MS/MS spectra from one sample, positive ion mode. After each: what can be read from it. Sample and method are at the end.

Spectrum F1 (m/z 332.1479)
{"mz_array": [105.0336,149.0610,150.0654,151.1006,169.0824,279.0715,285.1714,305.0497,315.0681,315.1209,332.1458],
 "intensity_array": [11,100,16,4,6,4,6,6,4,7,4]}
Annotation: [M+NH4]+ of C18H18O5: Diethylene glycol dibenzoate, O=C(OCCOCCOC(=O)c1ccccc1)c1ccccc1. Likely class: Benzene and substituted derivatives. RT = 57 s.
Chance of each structure for C18H18O5 [M+NH4]+: Diethylene glycol dibenzoate, O=C(OCCOCCOC(=O)c1ccccc1)c1ccccc1: 0.95; none of these: 0.05
Annotated peaks: 332.1458: C18H22NO5+ (precursor); 315.1209: C18H19O5+ (NH3 lost); 149.0610: C9H9O2+ (*CCOC(=O)c1ccccc1); 105.0336: C7H5O+ benzoyl

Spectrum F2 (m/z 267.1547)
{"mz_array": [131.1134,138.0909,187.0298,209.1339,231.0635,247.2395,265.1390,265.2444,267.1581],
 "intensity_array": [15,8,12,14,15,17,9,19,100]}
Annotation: Unassigned. RT = 66 s

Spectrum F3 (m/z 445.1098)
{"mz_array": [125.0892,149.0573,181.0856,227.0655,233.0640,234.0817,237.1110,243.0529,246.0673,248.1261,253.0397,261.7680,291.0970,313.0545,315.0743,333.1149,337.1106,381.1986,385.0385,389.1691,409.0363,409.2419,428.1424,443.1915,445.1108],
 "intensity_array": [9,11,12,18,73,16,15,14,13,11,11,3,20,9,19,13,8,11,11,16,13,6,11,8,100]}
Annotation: Composition C20H22NaO10+; not identified further. Another ion of the same compound would help confirm this. RT = 114 s.
Annotated peaks: 445.1108: C20H22NaO10+ (precursor); 315.0743: C13H15O9+; 291.0970: C17H16NaO3+; 227.0655: C12H12NaO3+; 149.0573: C7H10NaO2+

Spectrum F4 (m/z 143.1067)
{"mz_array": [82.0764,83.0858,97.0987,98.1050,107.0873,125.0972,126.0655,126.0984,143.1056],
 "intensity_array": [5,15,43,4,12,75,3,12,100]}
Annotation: C8H15O2+; most likely C8H14O2 as [M+H]+. No structure assigned. Likely class: Lactones. RT = 163 s.
Chance of each structure for C8H14O2 [M+H]+: CCCC1CCCC(=O)O1: 0.29; gamma-Octanolactone, CCCCC1CCC(=O)O1: 0.12; none of these: 0.59
Annotated peaks: 143.1056: C8H15O2+ (precursor); 125.0972: C8H13O+ (H2O lost); 107.0873: C8H11+ (2 H2O lost); 83.0858: C6H11+ (C2H4O2 lost)

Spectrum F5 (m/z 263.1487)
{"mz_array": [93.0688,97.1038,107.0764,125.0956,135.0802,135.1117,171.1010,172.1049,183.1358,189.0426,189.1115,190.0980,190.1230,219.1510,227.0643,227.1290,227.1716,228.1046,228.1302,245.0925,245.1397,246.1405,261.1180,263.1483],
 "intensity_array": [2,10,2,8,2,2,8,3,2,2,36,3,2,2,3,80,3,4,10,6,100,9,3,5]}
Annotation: C12H23O6+; most likely C12H22O6 as [M+H]+. No structure assigned. Likely class: Hydroxy acids and derivatives. RT = 180 s.
Annotated peaks: 263.1483: C12H23O6+ (precursor); 245.1397: C12H21O5+ (H2O lost); 227.1290: C12H19O4+ (2 H2O lost); 189.1115: C9H17O4+ (C3H6O2 lost); 171.1010: C9H15O3+ (C3H8O3 lost); 125.0956: C8H13O+

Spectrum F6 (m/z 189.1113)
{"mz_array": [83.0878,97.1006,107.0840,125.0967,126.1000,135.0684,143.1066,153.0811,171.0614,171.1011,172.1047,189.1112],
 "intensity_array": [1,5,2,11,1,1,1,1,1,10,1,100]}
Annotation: Level 2: Azelaic acid | C9H16O4 | [M+H]+ | O=C(O)CCCCCCCC(=O)O. RT = 185 s.
Annotated peaks: 189.1112: C9H17O4+ (precursor); 171.1011: C9H15O3+ (H2O lost); 143.1066: C8H15O2+ (CH2O2 lost); 125.0967: C8H13O+ (CH2O2 + H2O lost); 107.0840: C8H11+ (CH6O4 lost); 97.1006: C7H13+ (C2H4O4 lost)

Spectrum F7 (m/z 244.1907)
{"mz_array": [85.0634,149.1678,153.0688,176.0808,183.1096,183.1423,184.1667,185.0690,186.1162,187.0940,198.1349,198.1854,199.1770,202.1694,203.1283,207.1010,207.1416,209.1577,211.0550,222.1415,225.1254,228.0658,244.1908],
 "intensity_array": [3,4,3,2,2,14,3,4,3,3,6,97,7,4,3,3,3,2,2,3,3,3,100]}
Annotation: Composition C13H26NO3+; not identified further. RT = 189 s.
Annotated peaks: 244.1908: C13H26NO3+ (precursor); 198.1854: C12H24NO+ (CH2O2 lost)

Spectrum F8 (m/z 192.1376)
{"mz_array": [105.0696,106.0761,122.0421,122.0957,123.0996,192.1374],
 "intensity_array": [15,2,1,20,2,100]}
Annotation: C12H18NO+; most likely C12H17NO as [M+H]+. No structure assigned. RT = 229 s.
Chance of each structure for C12H17NO [M+H]+: N-Phenethylisobutyramide, CC(C)C(=O)NCCc1ccccc1: 0.12; C4 0 N-Acyl 2-phenylethylamine, CCCC(=O)NCCc1ccccc1: 0.04; none of these: 0.84
Annotated peaks: 192.1374: C12H18NO+ (precursor); 122.0957: C8H12N+ (C4H6O lost); 105.0696: C8H9+ (C4H9NO lost)

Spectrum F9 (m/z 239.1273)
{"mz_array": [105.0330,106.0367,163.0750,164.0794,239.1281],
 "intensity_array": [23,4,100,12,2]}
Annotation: C13H19O4+; most likely C13H18O4 as [M+H]+. No structure assigned. RT = 236 s.
Chance of each structure for C13H18O4 [M+H]+: 1-(2-hydroxypropoxy)propan-2-yl benzoate, CC(O)COCC(C)OC(=O)c1ccccc1: 0.30; 3-(3-hydroxypropoxy)propyl benzoate, O=C(OCCCOCCCO)c1ccccc1: 0.12; 2-(2-hydroxypropoxy)propyl benzoate, CC(O)COC(C)COC(=O)c1ccccc1: 0.06; 1-(1-hydroxypropan-2-yloxy)propan-2-yl benzoate, CC(CO)OCC(C)OC(=O)c1ccccc1: 0.06; 2-(1-hydroxypropan-2-yloxy)propyl benzoate, CC(CO)OC(C)COC(=O)c1ccccc1: 0.03; none of these: 0.43
Annotated peaks: 239.1281: C13H19O4+ (precursor); 163.0750: C10H11O2+ (C3H8O2 lost); 105.0330: C7H5O+

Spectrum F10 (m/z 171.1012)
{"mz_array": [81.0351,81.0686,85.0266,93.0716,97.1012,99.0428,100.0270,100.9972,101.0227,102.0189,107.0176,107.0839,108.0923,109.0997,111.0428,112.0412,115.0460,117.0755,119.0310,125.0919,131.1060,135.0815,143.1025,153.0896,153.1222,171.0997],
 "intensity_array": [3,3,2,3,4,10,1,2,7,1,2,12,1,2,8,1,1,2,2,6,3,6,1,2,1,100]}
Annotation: Composition C9H15O3+; not identified further. RT = 242 s.
Annotated peaks: 171.0997: C9H15O3+ (precursor); 153.0896: C9H13O2+ (H2O lost); 135.0815: C9H11O+ (2 H2O lost); 111.0428: C6H7O2+ (C3H8O lost); 109.0997: C8H13+ (CH2O3 lost); 107.0839: C8H11+ (CH2O2 + H2O lost); 101.0227: C4H5O3+ (C5H10 lost); 99.0428: C5H7O2+ (C4H8O lost); 97.1012: C7H13+ (C2H2O3 lost); 93.0716: C7H9+ (C2H6O3 lost); 81.0686: C6H9+ (C3H6O3 lost); 81.0351: C5H5O+ (C4H10O2 lost)

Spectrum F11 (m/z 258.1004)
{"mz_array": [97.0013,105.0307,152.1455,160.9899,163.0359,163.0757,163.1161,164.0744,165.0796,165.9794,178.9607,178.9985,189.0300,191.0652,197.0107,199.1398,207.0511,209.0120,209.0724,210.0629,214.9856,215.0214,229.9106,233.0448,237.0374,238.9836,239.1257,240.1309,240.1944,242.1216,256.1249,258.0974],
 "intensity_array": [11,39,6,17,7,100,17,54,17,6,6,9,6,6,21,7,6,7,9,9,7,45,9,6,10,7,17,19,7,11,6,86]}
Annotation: Not annotated. RT = 242 s

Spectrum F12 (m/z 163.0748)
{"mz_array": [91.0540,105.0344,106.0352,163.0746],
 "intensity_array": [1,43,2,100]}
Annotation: Composition C10H11O2+; not identified further. May be an in-source fragment. RT = 243 s.
Annotated peaks: 163.0746: C10H11O2+ (precursor); 105.0344: C7H5O+ (C3H6O lost)

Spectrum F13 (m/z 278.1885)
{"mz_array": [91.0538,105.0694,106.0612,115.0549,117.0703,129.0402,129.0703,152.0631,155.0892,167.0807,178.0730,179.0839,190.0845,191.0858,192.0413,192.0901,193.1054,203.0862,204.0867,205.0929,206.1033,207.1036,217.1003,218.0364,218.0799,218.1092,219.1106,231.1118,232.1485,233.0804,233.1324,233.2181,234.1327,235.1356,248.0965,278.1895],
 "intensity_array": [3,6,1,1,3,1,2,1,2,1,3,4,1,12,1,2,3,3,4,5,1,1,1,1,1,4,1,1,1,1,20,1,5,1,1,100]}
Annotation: Composition C20H24N+; not identified further. Likely class: Dibenzocycloheptenes. RT = 245 s.
Annotated peaks: 278.1895: C20H24N+ (precursor); 233.1324: C18H17+ (C2H7N lost); 191.0858: C15H11+ (C5H13N lost); 179.0839: C14H11+ (C6H13N lost); 129.0703: C10H9+; 117.0703: C9H9+; 105.0694: C8H9+; 91.0538: C7H7+

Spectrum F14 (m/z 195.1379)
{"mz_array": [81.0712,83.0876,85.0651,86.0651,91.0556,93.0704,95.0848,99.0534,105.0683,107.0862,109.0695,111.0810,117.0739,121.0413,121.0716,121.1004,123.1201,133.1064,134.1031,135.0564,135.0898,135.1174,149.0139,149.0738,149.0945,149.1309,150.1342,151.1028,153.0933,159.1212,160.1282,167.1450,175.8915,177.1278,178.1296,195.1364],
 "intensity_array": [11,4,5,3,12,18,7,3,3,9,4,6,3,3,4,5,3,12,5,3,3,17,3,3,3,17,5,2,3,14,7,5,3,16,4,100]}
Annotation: Composition C12H19O2+; not identified further. RT = 248 s.
Annotated peaks: 195.1364: C12H19O2+ (precursor); 177.1278: C12H17O+ (H2O lost); 167.1450: C11H19O+ (CO lost); 149.1309: C11H17+ (CH2O2 lost); 149.0945: C10H13O+ (C2H6O lost); 135.1174: C10H15+ (C2H4O2 lost); 121.1004: C9H13+ (C3H6O2 lost); 111.0810: C7H11O+ (C5H8O lost); 107.0862: C8H11+ (C4H8O2 lost); 105.0683: C8H9+ (C4H10O2 lost); 95.0848: C7H11+; 93.0704: C7H9+; 91.0556: C7H7+; 85.0651: C5H9O+; 81.0712: C6H9+

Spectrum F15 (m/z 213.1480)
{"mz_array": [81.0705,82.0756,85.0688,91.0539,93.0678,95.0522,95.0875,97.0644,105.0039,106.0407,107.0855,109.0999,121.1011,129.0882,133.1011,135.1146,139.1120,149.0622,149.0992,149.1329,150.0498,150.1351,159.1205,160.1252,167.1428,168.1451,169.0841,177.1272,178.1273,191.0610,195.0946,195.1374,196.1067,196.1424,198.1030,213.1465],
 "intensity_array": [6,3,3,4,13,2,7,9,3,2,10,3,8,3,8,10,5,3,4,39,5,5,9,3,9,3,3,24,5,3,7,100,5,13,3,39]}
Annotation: C12H21O3+; most likely C12H20O3 as [M+H]+. No structure assigned. RT = 249 s.
Annotated peaks: 213.1465: C12H21O3+ (precursor); 195.1374: C12H19O2+ (H2O lost); 177.1272: C12H17O+ (2 H2O lost); 167.1428: C11H19O+ (CH2O2 lost); 149.1329: C11H17+ (CH2O2 + H2O lost); 139.1120: C9H15O+ (C3H6O2 lost); 133.1011: C10H13+ (C2H8O3 lost); 121.1011: C9H13+ (C3H8O3 lost); 107.0855: C8H11+; 97.0644: C6H9O+; 91.0539: C7H7+; 81.0705: C6H9+

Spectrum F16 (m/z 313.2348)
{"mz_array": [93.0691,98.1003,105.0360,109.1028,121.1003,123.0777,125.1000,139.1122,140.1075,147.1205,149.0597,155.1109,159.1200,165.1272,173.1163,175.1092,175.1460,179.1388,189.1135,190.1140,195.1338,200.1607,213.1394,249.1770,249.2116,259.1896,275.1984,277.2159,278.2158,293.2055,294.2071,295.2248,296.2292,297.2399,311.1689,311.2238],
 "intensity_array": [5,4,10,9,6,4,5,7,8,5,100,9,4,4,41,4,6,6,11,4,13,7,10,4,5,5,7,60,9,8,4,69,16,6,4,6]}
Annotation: Composition C18H33O4+; not identified further. RT = 251 s.
Annotated peaks: 295.2248: C18H31O3+ (H2O lost); 277.2159: C18H29O2+ (2 H2O lost); 259.1896: C14H27O4+ (C4H6 lost); 189.1135: C9H17O4+; 173.1163: C9H17O3+; 165.1272: C11H17O+; 149.0597: C9H9O2+; 139.1122: C9H15O+; 121.1003: C9H13+; 109.1028: C8H13+; 93.0691: C7H9+

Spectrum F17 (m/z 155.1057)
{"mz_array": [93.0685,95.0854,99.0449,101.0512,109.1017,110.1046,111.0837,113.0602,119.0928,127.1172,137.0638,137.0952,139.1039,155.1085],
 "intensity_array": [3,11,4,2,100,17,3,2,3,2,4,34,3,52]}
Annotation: C9H15O2+; most likely C9H14O2 as [M+H]+. No structure assigned. RT = 257 s.
Chance of each structure for C9H14O2 [M+H]+: 2-nonen-4-olide, CCCCCC1C=CC(=O)O1: 0.43; 2-butan-2-yl-2,3-dihydropyran-6-one, CCC(C)C1CC=CC(=O)O1: 0.05; 2-butyl-3-methyl-2H-furan-5-one, CCCCC1OC(=O)C=C1C: 0.03; none of these: 0.49
Annotated peaks: 155.1085: C9H15O2+ (precursor); 137.0952: C9H13O+ (H2O lost); 109.1017: C8H13+ (CH2O2 lost); 99.0449: C5H7O2+ (C4H8 lost); 95.0854: C7H11+ (C2H4O2 lost)

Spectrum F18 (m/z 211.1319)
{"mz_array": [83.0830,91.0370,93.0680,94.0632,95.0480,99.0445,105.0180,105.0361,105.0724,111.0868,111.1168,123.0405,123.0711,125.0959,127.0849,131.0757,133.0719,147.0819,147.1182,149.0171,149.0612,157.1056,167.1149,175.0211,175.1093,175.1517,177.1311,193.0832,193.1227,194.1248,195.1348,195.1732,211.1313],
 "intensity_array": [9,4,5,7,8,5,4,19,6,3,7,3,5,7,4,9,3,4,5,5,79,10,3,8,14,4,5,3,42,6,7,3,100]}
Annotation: Composition C12H19O3+; not identified further. RT = 263 s.
Annotated peaks: 211.1313: C12H19O3+ (precursor); 193.1227: C12H17O2+ (H2O lost); 149.0612: C9H9O2+ (C3H10O lost); 147.1182: C11H15+ (CH2O2 + H2O lost); 147.0819: C10H11O+ (C2H8O2 lost); 125.0959: C8H13O+ (C4H6O2 lost); 111.1168: C8H15+; 99.0445: C5H7O2+; 95.0480: C6H7O+

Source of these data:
Sample origin: Homo sapiens
Acquired on: maXis
Clinical group: deceased
Extract: 80% methanol
Treatment: decomposition of donor body outdoors
Material: skin swab
Method: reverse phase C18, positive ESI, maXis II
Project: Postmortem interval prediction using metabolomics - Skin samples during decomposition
